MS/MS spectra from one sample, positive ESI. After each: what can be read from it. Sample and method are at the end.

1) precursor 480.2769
86.0969:435[C5H12N+] 110.0711:340 120.0796:679 126.0208:999[C2H8NO3S+] 129.1010:326 136.0748:397[C8H10NO+] 147.1149:339 159.0912:346 159.1171:350[C12H15+] 161.1308:236 171.1129:238 173.1275:252 175.1152:249 199.1472:310[C15H19+] 201.1242:237 208.0625:389[C7H14NO4S+] 213.1625:214[C16H21+] 303.1936:308[C19H27O3+] 319.2417:271[C24H31+] 337.2517:734[C24H33O+] 355.2640:244[C21H39O2S+] 462.2687:625
-> Composition C26H42NO5S+; not identified further. Class: Steroids and steroid derivatives. tR 3.9 min.

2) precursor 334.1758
70.0661:492 84.0456:172 84.0822:158 86.0969:440[C5H12N+] 110.0721:510 116.0698:196[C5H10NO2+] 120.0794:729 127.0854:103[C6H11N2O+] 129.1014:613 130.0861:246[C6H12NO2+] 136.0753:643[C8H10NO+] 141.1007:371[C7H13N2O+] 143.1154:124 147.1126:190 150.0604:99 158.0939:159 159.0926:168 169.0979:133 175.1198:236 219.1336:99[C9H19N2O4+] 244.1660:125 263.1377:999[C14H19N2O3+ loss of C3H5NO]
-> Ion C17H24N3O4+, likely [M+H]+ of C17H23N3O4; structure open. tR 2.6 min.
Possible structures for C17H23N3O4 [M+H]+ (probability): Ala-Pro-Phe, CC(N)C(=O)N1CCCC1C(=O)NC(Cc1ccccc1)C(=O)O (10%) | Ala-Phe-Pro, CC(N)C(=O)NC(Cc1ccccc1)C(=O)N1CCCC1C(=O)O (5%) | none of these (85%)

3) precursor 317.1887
81.0703:50[C6H9+] 83.0859:56[C6H11+] 87.0254:81[C4H7S+] 99.0272:50 116.0170:219[C4H6NOS+] 116.0512:162 144.0106:71[C5H6NO2S+] 154.1600:77 156.1738:289[C10H22N+] 157.1784:48 162.0202:54 168.1729:218 180.1720:126 197.1349:69[C12H21S+] 214.1624:999[C12H24NS+] 215.1662:132 300.1585:82 317.1917:58[C15H29N2O3S+ (precursor)]
-> Ion C15H29N2O3S+, likely [M+H]+ of C15H28N2O3S; structure open. Class: Carboxylic acids and derivatives. tR 5.5 min.
Possible structures for C15H28N2O3S [M+H]+ (probability): CCCCCCCCCC1NC(C(=O)NCC(=O)O)CS1 (in silico) (18%) | CCCCCCCCC=CNC(CS)C(=O)NCC(=O)O (in silico) (3%) | none of these (79%)

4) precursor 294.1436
86.0969:58[C5H12N+] 110.0705:89[C5H8N3+] 116.0707:43[C5H10NO2+] 120.0798:999 121.0838:76 129.1015:78 136.0747:128[C8H10NO+] 147.1124:63 158.0887:46 166.0849:395[C9H12NO2+] 167.0888:87 175.1178:100 177.0993:57 215.1358:46 223.1061:132[C11H15N2O3+ loss of C3H5NO]
-> Ion C14H20N3O4+, likely [M+H]+ of C14H19N3O4; structure open. tR 1.5 min.

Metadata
Species: Mus musculus
Instrument: impact
Preparation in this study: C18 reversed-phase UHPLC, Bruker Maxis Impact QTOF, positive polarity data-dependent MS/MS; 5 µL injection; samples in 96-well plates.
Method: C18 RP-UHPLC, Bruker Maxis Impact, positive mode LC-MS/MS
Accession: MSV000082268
